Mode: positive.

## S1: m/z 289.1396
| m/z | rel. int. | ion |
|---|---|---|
| 121.0756 | 24 | C7H9N2+ |
| 133.0758 | 46 | C8H9N2+ |
| 134.0828 | 23 | C8H10N2+• |
| 145.0756 | 28 | C9H9N2+ |
| 147.0915 | 61 | C9H11N2+ |
| 159.0917 | 20 | C10H11N2+ |
| 161.1075 | 32 | C10H13N2+ |
| 163.0864 | 54 | C9H11N2O+ |
| 175.0864 | 100 | C10H11N2O+ |
| 189.1023 | 74 | C11H13N2O+ |
| 193.0969 | 35 | C10H13N2O2+ (C2H8O4 lost) |
| 205.0969 | 39 | C11H13N2O2+ (CH8O4 lost) |
| 211.1078 | 21 | C10H15N2O3+ (C2H6O3 lost) |
| 217.0971 | 76 | C12H13N2O2+ (H8O4 lost) |
| 235.1077 | 37 | C12H15N2O3+ (3 H2O lost) |
| 253.1188 | 25 |  |
| 271.1287 | 51 | C12H19N2O5+ (H2O lost) |
| 289.1398 | 62 | C12H21N2O6+ (precursor) |
Annotation?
Likely formula C12H20N2O6 ([M+H]+, ion C12H21N2O6+). Class: Diazines. It comes off at 0.3 min.
Chance of each structure for C12H20N2O6 [M+H]+: 4-[6-(2,3,4-trihydroxybutyl)pyrazin-2-yl]butane-1,2,3-triol, OCC(O)C(O)Cc1cncc(CC(O)C(O)CO)n1 (0.09); 4-[5-(2,3,4-trihydroxybutyl)pyrazin-2-yl]butane-1,2,3-triol, OCC(O)C(O)Cc1cnc(CC(O)C(O)CO)cn1 (in silico) (0.06); not listed (0.85)

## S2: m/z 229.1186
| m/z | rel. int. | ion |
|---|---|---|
| 109.0760 | 11 | C6H9N2+ |
| 121.0757 | 20 | C7H9N2+ |
| 122.0836 | 44 | C7H10N2+• |
| 133.0760 | 13 | C8H9N2+ (C2H8O4 lost) |
| 136.0994 | 12 | C8H12N2+• |
| 137.1067 | 66 | C8H13N2+ (C2H4O4 lost) |
| 138.1139 | 22 |  |
| 139.1219 | 11 | C8H15N2+ (C2H2O4 lost) |
| 147.0903 | 13 | C9H11N2+ (CH6O4 lost) |
| 151.0867 | 13 | C8H11N2O+ (C2H6O3 lost) |
| 151.1227 | 100 | C9H15N2+ (CH2O4 lost) |
| 152.1260 | 10 |  |
| 163.0860 | 12 | C9H11N2O+ (CH6O3 lost) |
| 165.1384 | 28 |  |
| 181.1334 | 27 |  |
| 193.1333 | 36 |  |
| 211.1440 | 26 |  |
| 227.1396 | 31 |  |
Identity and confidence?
Likely formula C10H16N2O4 ([M+H]+, ion C10H17N2O4+). Class: Diazines. It comes off at 0.4 min.
Chance of each structure for C10H16N2O4 [M+H]+: 1-(5,6-dimethylpyrazin-2-yl)butane-1,2,3,4-tetrol, Cc1ncc(C(O)C(O)C(O)CO)nc1C (0.11); 1-(5-ethylpyrazin-2-yl)butane-1,2,3,4-tetrol, CCc1cnc(C(O)C(O)C(O)CO)cn1 (0.05); not listed (0.84)

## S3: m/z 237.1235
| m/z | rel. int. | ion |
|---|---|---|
| 109.0759 | 20 | C6H9N2+ |
| 121.0750 | 15 | C7H9N2+ |
| 133.0760 | 15 | C8H9N2+ |
| 135.0906 | 23 | C8H11N2+ |
| 145.0758 | 90 | C9H9N2+ (C3H8O3 lost) |
| 146.0838 | 100 | C9H10N2+• |
| 147.0909 | 54 | C9H11N2+ (C3H6O3 lost) |
| 149.1070 | 31 | C9H13N2+ (C3H4O3 lost) |
| 159.0912 | 86 | C10H11N2+ (C2H6O3 lost) |
| 163.1238 | 14 |  |
| 164.0823 | 32 | C10H12O2+• |
| 173.1074 | 21 | C11H13N2+ (CH2O2 + H2O lost) |
| 175.0859 | 18 | C10H11N2O+ (C2H6O2 lost) |
| 189.1038 | 14 |  |
| 195.1123 | 18 | C10H15N2O2+ (C2H2O lost) |
| 201.1027 | 28 |  |
| 219.1121 | 25 | C12H15N2O2+ (H2O lost) |
| 237.1235 | 83 | C12H17N2O3+ (precursor) |
Best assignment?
Ion formula probably C12H17N2O3+. It comes off at 0.4 min.

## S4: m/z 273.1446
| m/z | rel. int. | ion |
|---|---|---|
| 121.0757 | 49 | C7H9N2+ |
| 133.0752 | 48 | C8H9N2+ |
| 134.0828 | 35 | C8H10N2+• |
| 135.0911 | 57 | C8H11N2+ |
| 145.0757 | 55 | C9H9N2+ |
| 147.0914 | 100 | C9H11N2+ |
| 159.0914 | 49 | C10H11N2+ |
| 161.1069 | 30 | C10H13N2+ |
| 163.0864 | 47 | C9H11N2O+ |
| 175.0866 | 66 | C10H11N2O+ (C2H10O4 lost) |
| 177.1016 | 62 | C10H13N2O+ (C2H8O4 lost) |
| 189.1026 | 56 |  |
| 191.1176 | 49 | C11H15N2O+ (CH6O4 lost) |
| 193.0969 | 34 | C10H13N2O2+ (C2H8O3 lost) |
| 219.1131 | 83 | C12H15N2O2+ (3 H2O lost) |
| 237.1236 | 45 | C12H17N2O3+ (2 H2O lost) |
| 255.1340 | 49 | C12H19N2O4+ (H2O lost) |
| 273.1436 | 42 | C12H21N2O5+ (precursor) |
What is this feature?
Likely formula C12H20N2O5 ([M+H]+, ion C12H21N2O5+). Class: Diazines. It comes off at 0.4 min.
Chance of each structure for C12H20N2O5 [M+H]+: 4-[5-(3,4-dihydroxybutyl)pyrazin-2-yl]butane-1,2,3-triol, OCC(O)CCc1cnc(CC(O)C(O)CO)cn1 (0.18); not listed (0.82)

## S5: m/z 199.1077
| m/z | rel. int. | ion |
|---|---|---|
| 94.0650 | 11 | C6H8N+ |
| 107.0598 | 11 | C6H7N2+ (C3H8O3 lost) |
| 109.0760 | 16 | C6H9N2+ (C3H6O3 lost) |
| 121.0752 | 13 | C7H9N2+ (C2H6O3 lost) |
| 122.0833 | 33 | C7H10N2+• |
| 123.0541 | 7 | C6H7N2O+ (C3H8O2 lost) |
| 123.0909 | 21 | C7H11N2+ (C2H4O3 lost) |
| 133.0752 | 8 | C8H9N2+ (CH6O3 lost) |
| 135.0917 | 33 | C8H11N2+ (CH2O2 + H2O lost) |
| 136.0984 | 16 | C8H12N2+• |
| 137.0730 | 12 |  |
| 137.1071 | 100 | C8H13N2+ (CH2O3 lost) |
| 138.0789 | 35 | C7H10N2O+• |
| 138.1132 | 21 |  |
| 139.0857 | 19 | C7H11N2O+ (C2H4O2 lost) |
| 151.0857 | 18 | C8H11N2O+ (CH4O2 lost) |
| 151.1231 | 78 |  |
| 181.1332 | 24 |  |
Identity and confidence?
Likely formula C9H14N2O3 ([M+H]+, ion C9H15N2O3+). It comes off at 0.4 min.

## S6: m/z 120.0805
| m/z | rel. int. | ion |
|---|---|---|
| 77.0389 | 12 | C6H5+ (C2H5N lost) |
| 91.0544 | 44 | C7H7+ (CH3N lost) |
| 92.0559 | 5 |  |
| 95.0495 | 9 |  |
| 102.0467 | 8 |  |
| 103.0541 | 100 | C8H7+ (NH3 lost) |
| 104.0569 | 16 |  |
| 105.0451 | 17 |  |
| 118.0647 | 13 |  |
| 120.0805 | 15 | C8H10N+ (precursor) |
Identity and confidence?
The ion is C8H10N+. It comes off at 0.5 min.

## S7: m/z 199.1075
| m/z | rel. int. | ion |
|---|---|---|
| 107.0602 | 15 | C6H7N2+ (C3H8O3 lost) |
| 108.0681 | 32 | C6H8N2+• |
| 109.0757 | 43 | C6H9N2+ (C3H6O3 lost) |
| 111.0552 | 6 | C5H7N2O+ (C4H8O2 lost) |
| 118.0638 | 6 | C8H8N+ (CH7NO3 lost) |
| 120.0676 | 8 |  |
| 121.0757 | 78 | C7H9N2+ (C2H6O3 lost) |
| 122.0804 | 8 |  |
| 125.0707 | 19 | C6H9N2O+ (C3H6O2 lost) |
| 133.0757 | 72 | C8H9N2+ (CH6O3 lost) |
| 134.0816 | 11 |  |
| 135.0913 | 100 | C8H11N2+ (CH2O2 + H2O lost) |
| 136.0941 | 7 |  |
| 137.0703 | 19 | C7H9N2O+ (C2H6O2 lost) |
| 145.0755 | 21 | C9H9N2+ (3 H2O lost) |
| 151.0859 | 11 | C8H11N2O+ (CH4O2 lost) |
| 163.0865 | 53 | C9H11N2O+ (2 H2O lost) |
| 181.0971 | 10 | C9H13N2O2+ (H2O lost) |
Best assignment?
Likely formula C9H14N2O3 ([M+H]+, ion C9H15N2O3+). Class: Diazines. It comes off at 0.5 min.
Chance of each structure for C9H14N2O3 [M+H]+: 2-Methyl-3-(2',3',4'-trihydroxybutyl)pyrazine, Cc1nccnc1CC(O)C(O)CO (0.36); 4-(6-methylpyrazin-2-yl)butane-1,2,3-triol, Cc1cncc(CC(O)C(O)CO)n1 (0.17); not listed (0.47)

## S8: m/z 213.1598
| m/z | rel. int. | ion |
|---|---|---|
| 94.0653 | 10 | C6H8N+ |
| 109.0759 | 28 | C6H9N2+ |
| 121.0757 | 11 |  |
| 122.0838 | 26 | C7H10N2+• |
| 133.0756 | 9 | C8H9N2+ (C3H12O2 lost) |
| 137.1072 | 43 | C8H13N2+ (C3H8O2 lost) |
| 138.1149 | 72 |  |
| 139.0859 | 11 | C7H11N2O+ (C4H10O lost) |
| 147.0916 | 34 | C9H11N2+ (C2H10O2 lost) |
| 148.0983 | 21 | C9H12N2+• |
| 151.1226 | 22 | C9H15N2+ (C2H6O2 lost) |
| 165.1026 | 45 | C9H13N2O+ (C2H8O lost) |
| 165.1386 | 13 | C10H17N2+ (CH4O2 lost) |
| 166.1096 | 31 | C9H14N2O+• |
| 177.1385 | 38 | C11H17N2+ (2 H2O lost) |
| 195.1487 | 100 | C11H19N2O+ (H2O lost) |
| 196.1534 | 11 |  |
| 213.1596 | 42 | C11H21N2O2+ (precursor) |
Identity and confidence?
Likely formula C11H20N2O2 ([M+H]+, ion C11H21N2O2+). Class: Azoles. It comes off at 0.5 min.

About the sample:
Organism or sample type: Solanum tuberosum
Instrument: maXis
Preparation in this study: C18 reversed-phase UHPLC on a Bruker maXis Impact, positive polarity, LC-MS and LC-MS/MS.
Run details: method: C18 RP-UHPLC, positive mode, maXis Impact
Data set: Food potato 2018
